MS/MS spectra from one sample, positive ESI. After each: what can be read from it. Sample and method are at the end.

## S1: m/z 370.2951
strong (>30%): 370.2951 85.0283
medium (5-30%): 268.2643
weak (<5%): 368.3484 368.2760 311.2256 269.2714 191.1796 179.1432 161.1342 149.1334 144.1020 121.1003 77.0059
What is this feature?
Ion formula C21H40NO4+; adduct and structure open. RT 6.8 min.
Peak assignments: 370.2951 precursor; 268.2643 C17H34NO+; 191.1796 C14H23+; 179.1432 C12H19O+; 149.1334 C11H17+; 144.1020 C7H14NO2+; 121.1003 C9H13+; 85.0283 C4H5O2+

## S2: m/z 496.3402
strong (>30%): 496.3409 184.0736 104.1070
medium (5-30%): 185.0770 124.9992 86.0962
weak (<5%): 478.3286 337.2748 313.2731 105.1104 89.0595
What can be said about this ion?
[M+H]+ of LPC 16:0, C24H50NO7P (rule-based lipid annotation). RT 8.2 min.
Peak assignments: 496.3409 precursor; 313.2731 C19H37O3+; 184.0736 C5H15NO4P+; 124.9992 C2H6O4P+; 104.1070 C5H14NO+; 86.0962 C5H12N+

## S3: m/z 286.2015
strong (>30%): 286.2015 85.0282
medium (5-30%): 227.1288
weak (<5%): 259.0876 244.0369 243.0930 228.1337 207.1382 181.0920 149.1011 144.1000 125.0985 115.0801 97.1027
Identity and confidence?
Ion formula C15H28NO4+; adduct and structure open. Likely class: Fatty Acyls. RT 3.7 min.
Peak assignments: 286.2015 precursor; 227.1288 C12H19O4+ (C3H9N lost); 85.0282 C4H5O2+

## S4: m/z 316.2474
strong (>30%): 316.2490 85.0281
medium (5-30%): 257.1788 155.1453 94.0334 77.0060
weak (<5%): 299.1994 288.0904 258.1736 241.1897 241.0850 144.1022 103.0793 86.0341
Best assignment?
Ion formula C17H34NO4+; adduct and structure open. Likely class: Fatty Acyls. RT 5.5 min.
Peak assignments: 316.2490 precursor; 144.1022 C7H14NO2+; 85.0281 C4H5O2+

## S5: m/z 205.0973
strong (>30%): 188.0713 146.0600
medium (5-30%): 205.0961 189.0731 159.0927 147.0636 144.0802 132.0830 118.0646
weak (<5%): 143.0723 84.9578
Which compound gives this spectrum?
Tryptophan, C11H12N2O2, [M+H]+, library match (level 2). SMILES c1ccc2c(CC(N)C(=O)O)c[nH]c2c1 The spectrum does not separate it from O=C(O)CNCc1c[nH]c2ccccc12. (Organoheterocyclic compounds / Indoles and derivatives). RT 0.7 min.
Peak assignments: 205.0961 precursor; 188.0713 C11H10NO2+ (NH3 lost); 159.0927 C10H11N2+ (CH2O2 lost); 146.0600 C9H8NO+ (C2H5NO lost); 144.0802 C10H10N+ (CH3NO2 lost); 118.0646 C8H8N+ (C3H5NO2 lost)

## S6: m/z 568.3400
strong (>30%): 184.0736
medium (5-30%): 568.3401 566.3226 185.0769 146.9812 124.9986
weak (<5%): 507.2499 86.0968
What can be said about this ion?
Ion formula C30H51NO7P+; adduct and structure open. Likely class: Glycerophospholipids. RT 7.5 min.
Peak assignments: 568.3401 precursor; 184.0736 C5H15NO4P+; 86.0968 C5H12N+

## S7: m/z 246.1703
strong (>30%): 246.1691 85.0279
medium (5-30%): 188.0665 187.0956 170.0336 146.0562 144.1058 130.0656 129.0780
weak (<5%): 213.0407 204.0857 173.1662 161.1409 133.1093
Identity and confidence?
Ion formula C12H24NO4+; adduct and structure open. RT 2.4 min.
Peak assignments: 246.1691 precursor; 187.0956 C9H15O4+ (C3H9N lost); 130.0656 C9H8N+; 85.0279 C4H5O2+

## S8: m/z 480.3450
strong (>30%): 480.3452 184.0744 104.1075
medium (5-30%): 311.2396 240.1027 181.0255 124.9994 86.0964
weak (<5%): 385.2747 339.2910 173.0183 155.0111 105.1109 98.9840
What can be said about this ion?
Ion C24H51NO6P+, likely [M+H]+ of C24H50NO6P; structure open. Likely class: Glycerophospholipids. RT 8.2 min.
Peak assignments: 480.3452 precursor; 184.0744 C5H15NO4P+; 181.0255 C5H10O5P+; 155.0111 C3H8O5P+; 124.9994 C2H6O4P+; 104.1075 C5H14NO+; 98.9840 H4O4P+; 86.0964 C5H12N+

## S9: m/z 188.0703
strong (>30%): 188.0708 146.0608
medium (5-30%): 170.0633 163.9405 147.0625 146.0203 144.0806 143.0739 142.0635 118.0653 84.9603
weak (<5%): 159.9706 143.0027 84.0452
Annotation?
Ion formula C11H10NO2+; adduct and structure open. RT 0.7 min.
Peak assignments: 188.0708 precursor; 146.0608 C9H8NO+ (C2H2O lost); 144.0806 C10H10N+ (CO2 lost); 143.0739 C10H9N+•; 118.0653 C8H8N+ (C3H2O2 lost); 84.0452 C4H6NO+

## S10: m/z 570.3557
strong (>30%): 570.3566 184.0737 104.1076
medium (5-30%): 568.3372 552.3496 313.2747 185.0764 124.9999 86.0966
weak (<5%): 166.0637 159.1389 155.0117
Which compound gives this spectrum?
Level 3: LPC 22:5 | C30H52NO7P | [M+H]+. The chain is known only by its carbons and double bonds. RT 7.8 min.
Peak assignments: 570.3566 precursor; 313.2747 C19H37O3+; 184.0737 C5H15NO4P+; 166.0637 C5H13NO3P+; 124.9999 C2H6O4P+; 104.1076 C5H14NO+; 86.0966 C5H12N+

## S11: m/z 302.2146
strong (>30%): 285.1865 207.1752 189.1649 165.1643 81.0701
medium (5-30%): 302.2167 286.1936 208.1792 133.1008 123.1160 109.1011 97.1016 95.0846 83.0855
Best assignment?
Ion formula C16H32NO2S+; adduct and structure open. RT 6.2 min.
Peak assignments: 302.2167 precursor; 207.1752 C14H23O+ (C2H9NOS lost); 165.1643 C12H21+; 133.1008 C10H13+; 123.1160 C9H15+; 109.1011 C8H13+; 97.1016 C7H13+; 95.0846 C7H11+; 83.0855 C6H11+; 81.0701 C6H9+

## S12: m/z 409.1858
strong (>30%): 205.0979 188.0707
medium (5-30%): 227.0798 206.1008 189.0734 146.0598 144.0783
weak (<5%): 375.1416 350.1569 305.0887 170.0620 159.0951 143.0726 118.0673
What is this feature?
Ion formula C22H25N4O4+; adduct and structure open. Likely class: Indoles and derivatives. RT 2.0 min.
Peak assignments: 205.0979 C11H13N2O2+; 188.0707 C11H10NO2+; 146.0598 C9H8NO+

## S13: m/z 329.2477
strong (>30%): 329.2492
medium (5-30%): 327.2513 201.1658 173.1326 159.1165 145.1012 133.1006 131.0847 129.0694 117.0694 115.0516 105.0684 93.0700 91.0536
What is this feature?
Ion formula C22H33O2+; adduct and structure open. RT 8.4 min.
Peak assignments: 329.2492 precursor; 173.1326 C13H17+; 159.1165 C12H15+; 145.1012 C11H13+; 133.1006 C10H13+; 131.0847 C10H11+; 129.0694 C10H9+; 117.0694 C9H9+; 93.0700 C7H9+; 91.0536 C7H7+

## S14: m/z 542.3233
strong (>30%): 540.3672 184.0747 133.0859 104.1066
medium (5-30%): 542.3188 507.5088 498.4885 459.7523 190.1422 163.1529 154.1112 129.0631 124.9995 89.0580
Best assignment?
Fragments are those of a lysophosphatidylcholine. Mass fits LPC 20:5, C28H48NO7P, as [M+H]+. RT 6.6 min.
Peak assignments: 542.3188 precursor; 124.9995 C2H6O4P+; 104.1066 C5H14NO+

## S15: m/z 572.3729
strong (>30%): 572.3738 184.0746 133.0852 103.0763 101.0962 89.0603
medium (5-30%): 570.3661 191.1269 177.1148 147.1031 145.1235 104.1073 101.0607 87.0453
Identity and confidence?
LPC 22:4, C30H54NO7P, [M+H]+; lysophosphatidylcholine by its class-specific fragments. Double-bond position and branching are not determined. RT 8.3 min.
Peak assignments: 572.3738 precursor; 191.1269 C9H19O4+; 104.1073 C5H14NO+; 103.0763 C5H11O2+; 101.0962 C6H13O+; 101.0607 C5H9O2+

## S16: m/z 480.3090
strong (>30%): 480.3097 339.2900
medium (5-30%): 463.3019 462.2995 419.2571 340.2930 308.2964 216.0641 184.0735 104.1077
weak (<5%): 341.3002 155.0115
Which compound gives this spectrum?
Ion formula C23H47NO7P+; adduct and structure open. Likely class: Glycerophospholipids. RT 8.0 min.
Peak assignments: 480.3097 precursor; 462.2995 C23H45NO6P+ (H2O lost); 419.2571 C21H40O6P+ (C2H7NO lost); 339.2900 C21H39O3+; 216.0641 C5H15NO6P+; 184.0735 C5H15NO4P+; 104.1077 C5H14NO+

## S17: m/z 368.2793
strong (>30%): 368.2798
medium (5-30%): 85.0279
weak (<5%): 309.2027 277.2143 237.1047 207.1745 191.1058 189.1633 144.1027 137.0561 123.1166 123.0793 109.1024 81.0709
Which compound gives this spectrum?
Ion formula C21H38NO4+; adduct and structure open. Likely class: Fatty Acyls. RT 6.4 min.
Peak assignments: 368.2798 precursor; 207.1745 C14H23O+; 191.1058 C12H15O2+; 189.1633 C14H21+; 144.1027 C7H14NO2+; 123.1166 C9H15+; 85.0279 C4H5O2+

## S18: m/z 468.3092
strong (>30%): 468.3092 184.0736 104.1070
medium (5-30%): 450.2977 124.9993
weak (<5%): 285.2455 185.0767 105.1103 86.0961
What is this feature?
LPC 14:0, C22H46NO7P, [M+H]+; lysophosphatidylcholine by its class-specific fragments. The spectrum gives chain length, not branching or attachment site. RT 7.0 min.
Peak assignments: 468.3092 precursor; 450.2977 C22H45NO6P+ (H2O lost); 184.0736 C5H15NO4P+; 124.9993 C2H6O4P+; 104.1070 C5H14NO+; 86.0961 C5H12N+

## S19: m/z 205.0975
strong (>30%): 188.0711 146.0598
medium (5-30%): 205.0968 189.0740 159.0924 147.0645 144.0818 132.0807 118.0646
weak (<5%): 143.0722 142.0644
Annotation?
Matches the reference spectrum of Tryptophan. Formula C11H12N2O2, ion [M+H]+, structure NC(Cc1c[nH]c2ccccc12)C(=O)O. Alternative with the same formula: O=C(O)CNCc1c[nH]c2ccccc12. Belongs to Organoheterocyclic compounds > Indoles and derivatives. RT 1.7 min.
Peak assignments: 205.0968 precursor; 188.0711 C11H10NO2+ (NH3 lost); 159.0924 C10H11N2+ (CH2O2 lost); 146.0598 C9H8NO+ (C2H5NO lost); 144.0818 C10H10N+ (CH3NO2 lost); 142.0644 C10H8N+ (CH5NO2 lost); 132.0807 C9H10N+ (C2H3NO2 lost); 118.0646 C8H8N+ (C3H5NO2 lost)

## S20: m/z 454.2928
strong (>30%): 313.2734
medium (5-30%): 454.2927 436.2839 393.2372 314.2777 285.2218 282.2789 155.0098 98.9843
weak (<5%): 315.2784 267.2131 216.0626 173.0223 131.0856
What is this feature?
Level 3: LPE 16:0 | C21H44NO7P | [M+H]+. Branching and the place of the chain on the backbone are not determined. RT 7.7 min.
Peak assignments: 454.2927 precursor; 436.2839 C21H43NO6P+ (H2O lost); 313.2734 C19H37O3+; 285.2218 C20H29O+; 282.2789 C18H36NO+; 216.0626 C5H15NO6P+; 155.0098 C3H8O5P+; 131.0856 C10H11+; 98.9843 H4O4P+

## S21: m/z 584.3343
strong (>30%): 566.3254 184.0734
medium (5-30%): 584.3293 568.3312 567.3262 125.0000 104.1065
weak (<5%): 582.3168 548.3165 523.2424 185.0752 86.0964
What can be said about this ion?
Ion C30H51NO8P+, likely [M+H]+ of C30H50NO8P; structure open. Likely class: Glycerophospholipids. RT 6.2 min.
Peak assignments: 584.3293 precursor; 566.3254 C30H49NO7P+ (H2O lost); 184.0734 C5H15NO4P+; 125.0000 C2H6O4P+; 104.1065 C5H14NO+; 86.0964 C5H12N+

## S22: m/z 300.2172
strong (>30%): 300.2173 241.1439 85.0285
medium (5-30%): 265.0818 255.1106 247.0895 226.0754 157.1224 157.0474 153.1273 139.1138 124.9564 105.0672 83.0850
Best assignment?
Ion formula C16H30NO4+; adduct and structure open. Likely class: Fatty Acyls. RT 4.5 min.
Peak assignments: 300.2173 precursor; 241.1439 C13H21O4+ (C3H9N lost); 157.1224 C9H17O2+; 153.1273 C10H17O+; 85.0285 C4H5O2+; 83.0850 C6H11+

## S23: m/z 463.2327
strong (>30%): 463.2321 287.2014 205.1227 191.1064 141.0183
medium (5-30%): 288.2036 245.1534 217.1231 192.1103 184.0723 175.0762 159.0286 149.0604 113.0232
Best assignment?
Ion formula C25H35O8+; adduct and structure open. RT 6.4 min.
Peak assignments: 463.2321 precursor; 287.2014 C19H27O2+; 245.1534 C16H21O2+; 217.1231 C14H17O2+; 205.1227 C13H17O2+; 191.1064 C12H15O2+; 175.0762 C11H11O2+; 159.0286 C6H7O5+; 149.0604 C9H9O2+; 141.0183 C6H5O4+; 113.0232 C5H5O3+

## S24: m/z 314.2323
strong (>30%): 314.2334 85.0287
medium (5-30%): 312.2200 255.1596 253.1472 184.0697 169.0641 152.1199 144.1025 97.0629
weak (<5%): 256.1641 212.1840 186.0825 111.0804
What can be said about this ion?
[M+H]+ of CAR 10:1, C17H31NO4 (rule-based lipid annotation). Double-bond position and branching are not determined. RT 5.0 min.
Peak assignments: 314.2334 precursor; 255.1596 C14H23O4+ (C3H9N lost); 144.1025 C7H14NO2+; 111.0804 C7H11O+; 85.0287 C4H5O2+

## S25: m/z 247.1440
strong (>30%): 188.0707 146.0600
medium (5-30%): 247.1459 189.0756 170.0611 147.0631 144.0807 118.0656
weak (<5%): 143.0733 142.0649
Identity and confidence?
Ion formula C14H19N2O2+; adduct and structure open. Likely class: Carboxylic acids and derivatives. RT 2.3 min.
Peak assignments: 247.1459 precursor; 188.0707 C11H10NO2+ (C3H9N lost); 170.0611 C11H8NO+ (C3H11NO lost); 146.0600 C9H8NO+; 144.0807 C10H10N+; 118.0656 C8H8N+

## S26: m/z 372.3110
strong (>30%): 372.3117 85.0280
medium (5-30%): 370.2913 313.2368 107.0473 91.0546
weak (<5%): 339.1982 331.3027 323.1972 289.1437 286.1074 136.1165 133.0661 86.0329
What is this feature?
Ion formula C21H42NO4+; adduct and structure open. Likely class: Fatty Acyls. RT 7.4 min.
Peak assignments: 372.3117 precursor; 313.2368 C18H33O4+ (C3H9N lost); 91.0546 C7H7+; 85.0280 C4H5O2+

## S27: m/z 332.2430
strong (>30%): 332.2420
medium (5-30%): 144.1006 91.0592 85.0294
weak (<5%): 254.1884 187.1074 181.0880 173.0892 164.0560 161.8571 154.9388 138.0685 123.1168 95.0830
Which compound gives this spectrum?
acylcarnitine; CAR 10:0;O; C17H33NO5; [M+H]+. The places of the oxygens and of any double bond are not determined. RT 4.5 min.
Peak assignments: 332.2420 precursor; 164.0560 C5H10NO5+; 138.0685 C8H10O2+•; 123.1168 C9H15+; 85.0294 C4H5O2+

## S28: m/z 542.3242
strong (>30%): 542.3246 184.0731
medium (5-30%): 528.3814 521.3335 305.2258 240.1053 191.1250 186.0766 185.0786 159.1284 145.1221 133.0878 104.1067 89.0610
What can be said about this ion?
Fragments are those of a lysophosphatidylcholine. Mass fits LPC 20:5, C28H48NO7P, as [M+H]+. RT 6.2 min.
Peak assignments: 542.3246 precursor; 184.0731 C5H15NO4P+; 145.1221 C8H17O2+; 104.1067 C5H14NO+

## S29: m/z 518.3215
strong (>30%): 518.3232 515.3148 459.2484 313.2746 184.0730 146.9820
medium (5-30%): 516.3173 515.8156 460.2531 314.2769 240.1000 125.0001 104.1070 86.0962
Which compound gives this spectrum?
Ion formula C24H50NNaO7P+; adduct and structure open. Likely class: Glycerophospholipids. RT 7.7 min.
Peak assignments: 459.2484 C21H41NaO7P+ (C3H9N lost); 313.2746 C19H37O3+; 146.9820 C2H5NaO4P+; 104.1070 C5H14NO+; 86.0962 C5H12N+

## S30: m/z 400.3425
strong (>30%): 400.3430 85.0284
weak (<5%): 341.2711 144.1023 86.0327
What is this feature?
Level 3: CAR 16:0 | C23H45NO4 | [M+H]+. Branching and the place of the chain on the backbone are not determined. RT 8.2 min.
Peak assignments: 400.3430 precursor; 144.1023 C7H14NO2+; 85.0284 C4H5O2+

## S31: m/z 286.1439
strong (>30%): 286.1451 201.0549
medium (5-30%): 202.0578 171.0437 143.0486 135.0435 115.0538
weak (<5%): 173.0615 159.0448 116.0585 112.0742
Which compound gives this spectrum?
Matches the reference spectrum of Piperine. Formula C17H19NO3, ion [M+H]+, structure O=C(C=CC=Cc1ccc2c(c1)OCO2)N1CCCCC1. (Alkaloids and derivatives). RT 6.4 min.
Peak assignments: 286.1451 precursor; 201.0549 C12H9O3+ (piece *C(=O)C=CC=Cc1ccc2c(c1)OCO2); 171.0437 C11H7O2+; 159.0448 C10H7O2+; 143.0486 C10H7O+; 135.0435 C8H7O2+; 115.0538 C9H7+

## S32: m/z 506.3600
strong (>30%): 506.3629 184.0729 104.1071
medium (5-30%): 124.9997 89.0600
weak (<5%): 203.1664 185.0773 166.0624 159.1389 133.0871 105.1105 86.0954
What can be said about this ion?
Lipid LPC O-18:2 (C26H52NO6P, [M+H]+); chains and positions are not fixed. RT 7.7 min.
Peak assignments: 506.3629 precursor; 184.0729 C5H15NO4P+; 166.0624 C5H13NO3P+; 159.1389 C9H19O2+; 124.9997 C2H6O4P+; 104.1071 C5H14NO+

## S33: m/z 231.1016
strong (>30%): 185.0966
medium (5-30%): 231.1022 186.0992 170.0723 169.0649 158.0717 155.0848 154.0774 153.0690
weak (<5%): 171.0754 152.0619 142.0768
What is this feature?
Ion C14H15O3+, likely [M+H]+ of C14H14O3; structure open. Likely class: Naphthalenes. RT 5.6 min.
Peak assignments: 231.1022 precursor; 185.0966 C13H13O+ (CH2O2 lost); 170.0723 C12H10O+•; 169.0649 C12H9O+ (C2H6O2 lost); 155.0848 C12H11+ (C2H4O3 lost); 153.0690 C12H9+ (C2H6O3 lost)

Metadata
Sample origin: Homo sapiens
Acquired on: maXis 4G
Study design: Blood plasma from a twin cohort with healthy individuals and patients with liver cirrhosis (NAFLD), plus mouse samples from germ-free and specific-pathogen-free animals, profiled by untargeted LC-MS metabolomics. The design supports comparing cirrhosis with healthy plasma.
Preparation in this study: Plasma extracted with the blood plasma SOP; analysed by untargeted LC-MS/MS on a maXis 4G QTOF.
Material: blood plasma
Clinical group: healthy
Title: Nobel twin study blood plasma
MassIVE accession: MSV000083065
